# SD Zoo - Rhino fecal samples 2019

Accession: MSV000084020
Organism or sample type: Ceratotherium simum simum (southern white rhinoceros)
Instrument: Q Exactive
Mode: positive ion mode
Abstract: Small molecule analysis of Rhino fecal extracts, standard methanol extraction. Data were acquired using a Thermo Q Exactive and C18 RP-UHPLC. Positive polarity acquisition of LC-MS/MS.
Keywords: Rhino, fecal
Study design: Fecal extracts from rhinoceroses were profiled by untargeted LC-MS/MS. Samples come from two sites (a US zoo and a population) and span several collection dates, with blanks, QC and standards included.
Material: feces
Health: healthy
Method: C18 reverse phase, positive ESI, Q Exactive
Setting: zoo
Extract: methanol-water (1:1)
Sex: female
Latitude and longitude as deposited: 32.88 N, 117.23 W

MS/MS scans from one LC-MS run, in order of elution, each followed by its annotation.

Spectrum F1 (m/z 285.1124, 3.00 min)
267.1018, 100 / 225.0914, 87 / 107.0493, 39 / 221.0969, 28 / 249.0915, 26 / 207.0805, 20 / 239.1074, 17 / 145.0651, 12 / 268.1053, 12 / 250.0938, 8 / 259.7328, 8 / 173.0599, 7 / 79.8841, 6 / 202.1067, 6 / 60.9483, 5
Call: Likely formula C17H16O4 ([M+H]+, ion C17H17O4+). (p = 0.95).
Annotated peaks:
  m/z 267.1018 C17H15O3+ (loss of H2O)
  m/z 249.0915 C17H13O2+ (loss of 2 H2O)
  m/z 239.1074 C16H15O2+ (loss of CH2O2)
  m/z 225.0914 C15H13O2+ (loss of C2H4O2)
  m/z 221.0969 C16H13O+ (loss of CH2O2 + H2O)
  m/z 207.0805 C15H11O+ (loss of C2H6O3)
  m/z 173.0599 C11H9O2+
  m/z 145.0651 C10H9O+
  m/z 107.0493 C7H7O+

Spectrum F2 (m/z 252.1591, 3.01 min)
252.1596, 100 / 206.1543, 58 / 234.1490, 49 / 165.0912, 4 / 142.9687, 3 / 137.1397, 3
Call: Likely formula C14H21NO3 ([M+H]+, ion C14H22NO3+). (p = 0.85).
Annotated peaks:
  m/z 252.1596 C14H22NO3+ (precursor)
  m/z 234.1490 C14H20NO2+ (loss of H2O)
  m/z 206.1543 C13H20NO+ (loss of CH2O2)
  m/z 165.0912 C10H13O2+ (loss of C4H9NO)

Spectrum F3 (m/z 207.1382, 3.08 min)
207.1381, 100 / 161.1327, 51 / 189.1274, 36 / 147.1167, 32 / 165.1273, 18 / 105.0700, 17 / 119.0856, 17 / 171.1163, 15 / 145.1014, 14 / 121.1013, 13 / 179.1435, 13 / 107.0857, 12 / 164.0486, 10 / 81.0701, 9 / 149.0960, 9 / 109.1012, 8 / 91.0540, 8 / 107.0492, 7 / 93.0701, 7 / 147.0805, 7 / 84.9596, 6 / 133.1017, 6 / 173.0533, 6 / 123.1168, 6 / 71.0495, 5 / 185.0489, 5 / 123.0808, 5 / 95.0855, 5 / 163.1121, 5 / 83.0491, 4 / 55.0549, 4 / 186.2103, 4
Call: The ion is C13H19O2+. (p = 1.00).
Annotated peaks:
  m/z 207.1381 C13H19O2+ (precursor)
  m/z 189.1274 C13H17O+ (loss of H2O)
  m/z 179.1435 C12H19O+ (loss of CO)
  m/z 171.1163 C13H15+ (loss of 2 H2O)
  m/z 165.1273 C11H17O+ (loss of C2H2O)
  m/z 163.1121 C11H15O+ (loss of C2H4O)
  m/z 161.1327 C12H17+ (loss of CH2O2)
  m/z 149.0960 C10H13O+ (loss of C3H6O)
  m/z 147.1167 C11H15+ (loss of C2H4O2)
  m/z 147.0805 C10H11O+ (loss of C3H8O)
  m/z 145.1014 C11H13+ (loss of C2H6O2)
  m/z 133.1017 C10H13+ (loss of C3H6O2)
  m/z 123.1168 C9H15+ (loss of C4H4O2)
  m/z 123.0808 C8H11O+ (loss of C5H8O)
  m/z 121.1013 C9H13+ (loss of C4H6O2)
  m/z 119.0856 C9H11+ (loss of C4H8O2)
  m/z 109.1012 C8H13+ (loss of C5H6O2)
  m/z 107.0857 C8H11+
  m/z 107.0492 C7H7O+
  m/z 105.0700 C8H9+
  m/z 95.0855 C7H11+
  m/z 93.0701 C7H9+
  m/z 91.0540 C7H7+
  m/z 83.0491 C5H7O+
  m/z 81.0701 C6H9+
  m/z 71.0495 C4H7O+
  m/z 55.0549 C4H7+

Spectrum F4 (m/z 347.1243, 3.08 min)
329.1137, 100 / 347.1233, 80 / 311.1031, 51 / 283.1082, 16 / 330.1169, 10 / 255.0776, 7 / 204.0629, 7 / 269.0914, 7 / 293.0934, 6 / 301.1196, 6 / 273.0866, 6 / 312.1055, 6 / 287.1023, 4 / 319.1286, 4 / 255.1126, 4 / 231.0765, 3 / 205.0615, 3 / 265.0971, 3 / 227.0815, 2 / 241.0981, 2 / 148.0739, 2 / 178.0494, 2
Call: Likely formula C17H18N2O6 ([M+H]+, ion C17H19N2O6+). (p = 0.90).
Annotated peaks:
  m/z 347.1233 C17H19N2O6+ (precursor)
  m/z 329.1137 C17H17N2O5+ (loss of H2O)
  m/z 311.1031 C17H15N2O4+ (loss of 2 H2O)
  m/z 301.1196 C16H17N2O4+ (loss of CH2O2)
  m/z 293.0934 C17H13N2O3+ (loss of 3 H2O)
  m/z 283.1082 C16H15N2O3+ (loss of CH2O2 + H2O)
  m/z 273.0866 C14H13N2O4+ (loss of C3H6O2)
  m/z 255.0776 C14H11N2O3+ (loss of C3H8O3)
Chance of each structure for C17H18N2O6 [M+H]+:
  O=Cc1cc(CCC(=O)O)c(Cc2[nH]c(C=O)cc2CCC(=O)O)[nH]1, p=21%
  not listed, p=79%

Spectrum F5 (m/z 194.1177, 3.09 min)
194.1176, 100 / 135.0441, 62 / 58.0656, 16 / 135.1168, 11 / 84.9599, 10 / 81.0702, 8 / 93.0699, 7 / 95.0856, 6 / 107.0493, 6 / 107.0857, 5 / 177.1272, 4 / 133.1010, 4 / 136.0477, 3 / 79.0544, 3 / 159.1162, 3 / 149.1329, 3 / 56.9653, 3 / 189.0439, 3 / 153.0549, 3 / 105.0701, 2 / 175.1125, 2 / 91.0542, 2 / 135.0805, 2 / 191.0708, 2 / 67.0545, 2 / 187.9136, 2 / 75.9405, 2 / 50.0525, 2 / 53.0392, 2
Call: The ion is C11H16NO2+. (p = 1.00).
Annotated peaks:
  m/z 194.1176 C11H16NO2+ (precursor)
  m/z 135.1168 C10H15+ (loss of CHNO2)
  m/z 135.0441 C8H7O2+ (loss of C3H9N)
  m/z 133.1010 C10H13+ (loss of CH3NO2)
  m/z 107.0857 C8H11+ (loss of C3H5NO2)
  m/z 107.0493 C7H7O+ (loss of C4H9NO)
  m/z 95.0856 C7H11+ (loss of C4H5NO2)
  m/z 93.0699 C7H9+
  m/z 81.0702 C6H9+
  m/z 79.0544 C6H7+
  m/z 58.0656 C3H8N+
Chance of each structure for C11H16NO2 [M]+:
  (4-carboxyphenyl)methyl-trimethylazanium, C[N+](C)(C)Cc1ccc(C(=O)O)cc1, p=30%
  not listed, p=70%
